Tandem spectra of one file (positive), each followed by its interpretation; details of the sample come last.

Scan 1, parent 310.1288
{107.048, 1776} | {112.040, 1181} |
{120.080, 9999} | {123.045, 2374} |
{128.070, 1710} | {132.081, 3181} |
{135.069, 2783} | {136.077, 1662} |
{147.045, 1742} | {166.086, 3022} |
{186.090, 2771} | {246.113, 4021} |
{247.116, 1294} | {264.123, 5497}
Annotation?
Likely formula C15H19NO6 ([M+H]+, ion C15H20NO6+). Observed at 0.5 min.
Peak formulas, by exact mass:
- 264.123 = C14H18NO4+
- 246.113 = C14H16NO3+
- 166.086 = C9H12NO2+
- 147.045 = C9H7O2+
- 135.069 = C8H9NO+•
- 132.081 = C9H10N+
- 128.070 = C6H10NO2+
- 123.045 = C7H7O2+
- 120.080 = C8H10N+
- 112.040 = C5H6NO2+
- 107.048 = C7H7O+

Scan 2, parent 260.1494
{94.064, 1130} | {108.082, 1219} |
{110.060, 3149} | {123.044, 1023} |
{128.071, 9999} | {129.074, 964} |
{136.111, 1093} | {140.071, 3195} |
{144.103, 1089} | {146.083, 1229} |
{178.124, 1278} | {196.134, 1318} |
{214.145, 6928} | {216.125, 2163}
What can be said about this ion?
Likely formula C12H21NO5 ([M+H]+, ion C12H22NO5+). Observed at 0.5 min.
Peak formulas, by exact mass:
- 216.125 = C10H18NO4+
- 214.145 = C11H20NO3+
- 196.134 = C11H18NO2+
- 140.071 = C7H10NO2+
- 128.071 = C6H10NO2+
- 123.044 = C7H7O2+
- 110.060 = C6H8NO+
- 108.082 = C7H10N+
Possible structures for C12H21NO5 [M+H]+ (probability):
- CC(=O)C(CCC(=O)O)NC(CC(C)C)C(=O)O (in silico) 17%
- something else 83%

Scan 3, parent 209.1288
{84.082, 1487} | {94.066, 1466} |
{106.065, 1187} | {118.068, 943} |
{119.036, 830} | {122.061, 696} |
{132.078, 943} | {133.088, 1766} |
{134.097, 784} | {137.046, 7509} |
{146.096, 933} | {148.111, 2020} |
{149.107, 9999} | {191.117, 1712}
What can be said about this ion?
The ion is C11H17N2O2+. Observed at 0.6 min.
Peak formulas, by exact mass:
- 149.107 = C9H13N2+
- 146.096 = C10H12N+
- 134.097 = C9H12N+
- 122.061 = C7H8NO+
- 106.065 = C7H8N+
- 94.066 = C6H8N+
- 84.082 = C5H10N+

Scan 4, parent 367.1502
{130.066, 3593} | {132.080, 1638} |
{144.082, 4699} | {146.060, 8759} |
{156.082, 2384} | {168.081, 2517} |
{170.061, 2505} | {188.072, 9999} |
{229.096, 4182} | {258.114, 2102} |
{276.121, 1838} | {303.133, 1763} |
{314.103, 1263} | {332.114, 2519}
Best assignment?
Formula C17H22N2O7, ion [M+H]+. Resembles 1-beta-D-Glucopyranosyl-L-tryptophan (NC(Cc1cn(C2OC(CO)C(O)C(O)C2O)c2ccccc12)C(=O)O) but not peak for peak; possibly an isomer. Observed at 0.8 min.
Peak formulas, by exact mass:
- 332.114 = C17H18NO6+
- 314.103 = C17H16NO5+
- 303.133 = C16H19N2O4+
- 258.114 = C15H16NO3+
- 229.096 = C10H15NO5+•
- 188.072 = C11H10NO2+
- 170.061 = C11H8NO+
- 168.081 = C12H10N+
- 146.060 = C9H8NO+
- 144.082 = C10H10N+
- 132.080 = C9H10N+

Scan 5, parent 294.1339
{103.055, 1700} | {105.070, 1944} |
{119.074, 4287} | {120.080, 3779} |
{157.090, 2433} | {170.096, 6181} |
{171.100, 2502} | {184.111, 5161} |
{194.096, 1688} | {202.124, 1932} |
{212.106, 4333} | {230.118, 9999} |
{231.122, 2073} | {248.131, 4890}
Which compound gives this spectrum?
Likely formula C15H19NO5 ([M+H]+, ion C15H20NO5+). Likely class: Carboxylic acids and derivatives. Observed at 1.2 min.
Peak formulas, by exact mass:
- 230.118 = C14H16NO2+
- 212.106 = C11H16O4+•
- 202.124 = C13H16NO+
- 194.096 = C14H12N+
- 170.096 = C12H12N+
- 120.080 = C8H10N+
- 119.074 = C8H9N+•
- 105.070 = C8H9+
- 103.055 = C8H7+
Possible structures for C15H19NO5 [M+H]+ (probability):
- CC(=O)C(CCC(=O)O)NC(Cc1ccccc1)C(=O)O (in silico) 17%
- something else 83%

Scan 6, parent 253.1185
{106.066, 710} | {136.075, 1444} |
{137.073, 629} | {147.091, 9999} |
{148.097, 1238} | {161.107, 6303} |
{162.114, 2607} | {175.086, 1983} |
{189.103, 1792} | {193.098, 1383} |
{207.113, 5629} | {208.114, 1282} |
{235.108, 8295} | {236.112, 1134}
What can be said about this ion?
Likely formula C12H16N2O4 ([M+H]+, ion C12H17N2O4+). Observed at 2.7 min.
Peak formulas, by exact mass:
- 235.108 = C12H15N2O3+
- 207.113 = C11H15N2O2+
- 193.098 = C10H13N2O2+
- 189.103 = C11H13N2O+
- 175.086 = C10H11N2O+
- 161.107 = C10H13N2+
- 147.091 = C9H11N2+
- 136.075 = C8H10NO+
- 106.066 = C7H8N+
Possible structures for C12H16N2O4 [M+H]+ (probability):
- 3-ethyl-2,5-pyrazinedipropanoic acid, CCc1nc(CCC(=O)O)cnc1CCC(=O)O 43%
- Cc1nc(CCC(=O)O)c(C)nc1CCC(=O)O 11%
- O=C(O)CCCc1cnc(CCCC(=O)O)cn1 (in silico) 3%
- something else 43%

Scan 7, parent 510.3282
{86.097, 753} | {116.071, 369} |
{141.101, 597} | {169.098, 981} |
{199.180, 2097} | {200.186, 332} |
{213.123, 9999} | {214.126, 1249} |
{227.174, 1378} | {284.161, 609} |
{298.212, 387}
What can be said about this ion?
Likely formula C25H43N5O6 ([M+H]+, ion C25H44N5O6+). Likely class: Polypeptides. Observed at 3.0 min.
Peak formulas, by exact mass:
- 284.161 = C13H22N3O4+
- 213.123 = C10H17N2O3+
- 169.098 = C8H13N2O2+
- 86.097 = C5H12N+

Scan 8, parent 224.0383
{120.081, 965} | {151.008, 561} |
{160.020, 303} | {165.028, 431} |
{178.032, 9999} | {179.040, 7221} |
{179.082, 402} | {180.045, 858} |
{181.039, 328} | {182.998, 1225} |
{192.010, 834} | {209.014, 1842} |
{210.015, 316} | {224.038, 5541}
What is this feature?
Likely formula C10H9NO3S ([M+H]+, ion C10H10NO3S+). Observed at 3.3 min.
Peak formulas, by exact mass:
- 224.038 = C10H10NO3S+ precursor
- 209.014 = C9H7NO3S+•
- 182.998 = C7H5NO3S+•
- 179.040 = C9H9NOS+•
- 178.032 = C9H8NOS+
- 120.081 = C8H10N+

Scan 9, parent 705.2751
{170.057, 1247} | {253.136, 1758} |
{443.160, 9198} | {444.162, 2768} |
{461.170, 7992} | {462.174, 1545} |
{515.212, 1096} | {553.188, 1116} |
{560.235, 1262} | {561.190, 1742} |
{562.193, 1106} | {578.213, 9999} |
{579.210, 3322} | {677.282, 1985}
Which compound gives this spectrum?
No annotation. Observed at 3.6 min.

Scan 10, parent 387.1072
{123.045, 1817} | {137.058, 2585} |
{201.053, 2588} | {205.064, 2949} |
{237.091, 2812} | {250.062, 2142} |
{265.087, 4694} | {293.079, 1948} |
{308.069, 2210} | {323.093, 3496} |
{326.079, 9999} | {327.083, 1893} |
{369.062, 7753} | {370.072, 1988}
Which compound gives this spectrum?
Likely formula C20H18O8 ([M+H]+, ion C20H19O8+). Observed at 4.1 min.
Peak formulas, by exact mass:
- 326.079 = C18H14O6+•
- 323.093 = C19H15O5+
- 308.069 = C18H12O5+•
- 265.087 = C17H13O3+
- 237.091 = C16H13O2+
- 205.064 = C15H9O+
- 123.045 = C7H7O2+
Possible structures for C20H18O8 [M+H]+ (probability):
- DCA-CC, COc1cc(C2Oc3c(OC)cc(C=CC(=O)O)cc3C2C(=O)O)ccc1O 30%
- COc1cc(C=C(C(=O)O)C(=Cc2ccc(O)c(OC)c2)C(=O)O)ccc1O 10%
- 8,5'-Diferulic acid, COc1cc(C=C(C(=O)O)c2cc(C=CC(=O)O)cc(OC)c2O)ccc1O 8%
- COc1cc(C=C(C(=O)O)c2c(C=CC(=O)O)ccc(OC)c2O)ccc1O 7%
- 3,4-bis(4-hydroxy-3-methoxyphenyl)hexa-2,4-dienedioic acid, COc1cc(C(=CC(=O)O)C(=CC(=O)O)c2ccc(O)c(OC)c2)ccc1O 3%
- something else 42%

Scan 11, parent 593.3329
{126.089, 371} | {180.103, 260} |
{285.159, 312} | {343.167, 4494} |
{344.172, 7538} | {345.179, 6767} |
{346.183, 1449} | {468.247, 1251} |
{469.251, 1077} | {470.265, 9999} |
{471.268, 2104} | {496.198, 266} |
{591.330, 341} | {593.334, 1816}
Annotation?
Likely formula C33H44N4O6 ([M+H]+, ion C33H45N4O6+). Observed at 4.2 min.
Peak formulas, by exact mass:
- 470.265 = C26H36N3O5+
- 469.251 = C30H33N2O3+
- 345.179 = C14H25N4O6+
- 344.172 = C19H24N2O4+•
- 343.167 = C19H23N2O4+
Possible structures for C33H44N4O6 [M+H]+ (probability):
- Urobilinogen, CCC1=C(C)C(Cc2[nH]c(Cc3[nH]c(CC4NC(=O)C(C)=C4CC)c(C)c3CCC(=O)O)c(CCC(=O)O)c2C)NC1=O 49%
- CCC1=C(C)C(Cc2[nH]c(Cc3[nH]c(CC4NC(=O)C(CC)=C4C)c(C)c3CCC(=O)O)c(CCC(=O)O)c2C)NC1=O 3%
- CCC=C(C)C(Cc1[nH]c(C=C2N=C(CC3NC(=O)C(C)=C3CC)C(C)=C2CCC(=O)O)c(CCC(=O)O)c1C)NC=O 3%
- something else 45%

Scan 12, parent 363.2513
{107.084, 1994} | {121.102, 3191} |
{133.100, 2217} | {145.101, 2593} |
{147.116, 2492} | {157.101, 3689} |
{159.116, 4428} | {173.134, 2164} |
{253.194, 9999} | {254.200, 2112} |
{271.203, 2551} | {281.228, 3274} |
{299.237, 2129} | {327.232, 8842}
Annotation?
The ion is C22H35O4+. Observed at 4.5 min.
Peak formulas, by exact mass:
- 327.232 = C22H31O2+
- 299.237 = C21H31O+
- 281.228 = C21H29+
- 253.194 = C19H25+
- 157.101 = C12H13+
- 145.101 = C11H13+
- 121.102 = C9H13+
Possible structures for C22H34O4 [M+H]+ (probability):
- CC1C(=O)OC2CC3C4CCC5CC(O)C(O)CC5(C)C4CCC3(C)C21 12%
- CC(C(=O)O)C1CCC2C3CCC4CC(O)CCC4(C)C3C(=O)CC12C 4%
- something else 84%

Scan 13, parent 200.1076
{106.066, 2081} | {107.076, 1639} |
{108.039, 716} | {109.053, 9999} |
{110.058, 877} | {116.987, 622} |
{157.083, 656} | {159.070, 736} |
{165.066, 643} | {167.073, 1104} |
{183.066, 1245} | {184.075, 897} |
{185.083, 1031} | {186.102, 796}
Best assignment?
Likely formula C13H13NO ([M+H]+, ion C13H14NO+). Observed at 5.0 min.
Peak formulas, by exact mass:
- 167.073 = C12H9N+•
- 109.053 = C6H7NO+•
- 106.066 = C7H8N+
Possible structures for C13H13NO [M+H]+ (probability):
- 3-(4-methylanilino)phenol, Cc1ccc(Nc2cccc(O)c2)cc1 18%
- 3-(2-methylanilino)phenol, Cc1ccccc1Nc1cccc(O)c1 7%
- p-(p-Toluidino)phenol, Cc1ccc(Nc2ccc(O)cc2)cc1 7%
- something else 68%

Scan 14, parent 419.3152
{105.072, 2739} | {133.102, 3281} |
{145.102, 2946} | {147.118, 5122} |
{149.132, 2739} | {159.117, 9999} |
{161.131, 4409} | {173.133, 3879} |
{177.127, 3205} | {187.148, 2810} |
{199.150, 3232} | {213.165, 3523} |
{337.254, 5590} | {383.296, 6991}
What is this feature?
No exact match. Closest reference: Muricholic acid, CC(CCC(=O)O)C1CCC2C3C(O)C(O)C4CC(O)CCC4(C)C3CCC12C ([M+H-H2O]+ 391.2843), shifted by +28.0313 (+C2H4). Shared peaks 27, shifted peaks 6. Ion formula C26H43O4+. Treat the relationship as a lead only. Observed at 6.1 min.
Peak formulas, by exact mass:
- 383.296 = C26H39O2+
- 337.254 = C24H33O+
- 213.165 = C16H21+
- 199.150 = C15H19+
- 187.148 = C14H19+
- 173.133 = C13H17+
- 159.117 = C12H15+
- 147.118 = C11H15+
- 145.102 = C11H13+
- 133.102 = C10H13+

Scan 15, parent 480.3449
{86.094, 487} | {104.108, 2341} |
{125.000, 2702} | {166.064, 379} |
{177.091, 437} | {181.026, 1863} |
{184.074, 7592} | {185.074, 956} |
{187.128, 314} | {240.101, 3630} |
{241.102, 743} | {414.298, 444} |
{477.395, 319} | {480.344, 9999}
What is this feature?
Likely formula C24H50NO6P ([M+H]+, ion C24H51NO6P+). Observed at 6.9 min.
Peak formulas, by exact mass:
- 480.344 = C24H51NO6P+ precursor
- 414.298 = C19H45NO6P+
- 240.101 = C8H19NO5P+
- 184.074 = C5H15NO4P+
- 181.026 = C5H10O5P+
- 177.091 = C11H13O2+
- 125.000 = C2H6O4P+
- 104.108 = C5H14NO+

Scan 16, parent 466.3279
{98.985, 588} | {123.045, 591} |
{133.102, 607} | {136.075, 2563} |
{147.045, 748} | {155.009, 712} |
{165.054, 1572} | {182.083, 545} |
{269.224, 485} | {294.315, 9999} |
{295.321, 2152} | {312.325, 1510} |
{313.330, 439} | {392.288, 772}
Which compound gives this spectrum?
Tentative: LPE O-18:1 (C23H48NO6P, [M+H]+). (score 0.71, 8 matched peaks). Observed at 7.2 min.
Peak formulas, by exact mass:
- 294.315 = C20H40N+

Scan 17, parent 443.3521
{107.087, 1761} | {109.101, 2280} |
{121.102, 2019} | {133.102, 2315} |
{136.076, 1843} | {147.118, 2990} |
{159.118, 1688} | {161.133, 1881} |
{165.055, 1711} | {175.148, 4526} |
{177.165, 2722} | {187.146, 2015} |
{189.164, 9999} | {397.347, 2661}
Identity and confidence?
Likely formula C29H46O3 ([M+H]+, ion C29H47O3+). Observed at 7.7 min.
Peak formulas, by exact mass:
- 397.347 = C28H45O+
- 189.164 = C14H21+
- 175.148 = C13H19+
- 165.055 = C9H9O3+
- 161.133 = C12H17+
- 159.118 = C12H15+
- 133.102 = C10H13+
- 121.102 = C9H13+
- 109.101 = C8H13+
- 107.087 = C8H11+
Possible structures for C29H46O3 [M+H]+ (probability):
- CC(=O)C1CCC2(C=O)CCC3(C)C(CCC4C5(C)CCC(O)C(C)(C)C5CCC43C)C12 7%
- C=C(C)C1CCC2(C(=O)O)CCC3(C)C(CCC4C5(C)CC(O)C(C)(C)C5CCC43C)C12 6%
- CC1CCC23COC4(CCC5C6(C)CCC(O)C(C)(C)C6CCC5(C)C4(C)CC2=O)C3C1 4%
- something else 83%

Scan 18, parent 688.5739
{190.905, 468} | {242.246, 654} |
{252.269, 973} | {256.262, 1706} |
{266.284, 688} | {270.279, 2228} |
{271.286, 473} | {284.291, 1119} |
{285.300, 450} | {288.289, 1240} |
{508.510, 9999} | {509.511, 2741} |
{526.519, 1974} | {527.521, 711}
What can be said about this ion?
Likely formula C39H77NO8 ([M+H]+, ion C39H78NO8+). Likely class: Sphingolipids. Observed at 9.6 min.
Peak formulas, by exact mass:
- 526.519 = C33H68NO3+
- 508.510 = C33H66NO2+
- 288.289 = C17H38NO2+
- 270.279 = C17H36NO+
- 266.284 = C18H36N+
- 252.269 = C17H34N+

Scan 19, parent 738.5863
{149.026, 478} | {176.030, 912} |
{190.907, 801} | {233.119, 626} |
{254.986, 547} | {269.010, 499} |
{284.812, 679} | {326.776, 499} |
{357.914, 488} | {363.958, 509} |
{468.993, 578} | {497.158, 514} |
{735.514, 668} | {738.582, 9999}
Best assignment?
Unknown. Observed at 10.1 min.

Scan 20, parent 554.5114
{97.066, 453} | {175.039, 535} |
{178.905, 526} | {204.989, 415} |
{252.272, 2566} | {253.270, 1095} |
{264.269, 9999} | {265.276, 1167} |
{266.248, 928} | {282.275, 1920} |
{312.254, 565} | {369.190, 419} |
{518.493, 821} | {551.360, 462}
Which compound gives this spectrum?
Likely formula C34H67NO4 ([M+H]+, ion C34H68NO4+). Observed at 10.2 min.
Peak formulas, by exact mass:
- 518.493 = C34H64NO2+
- 312.254 = C18H34NO3+
- 266.248 = C17H32NO+
- 264.269 = C18H34N+

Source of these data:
Organism: Mus musculus
Acquired on: impact
Material: caecum tissue
Health: healthy
Method: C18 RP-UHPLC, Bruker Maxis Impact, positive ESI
Extract: methanol-water (1:1)
Title: SEED Grants - Intestinal FXR agonism protects against colon cancer via secondary metabolites communication
Keywords: SEED Grants, Mouse, GNPS, Metabolomics
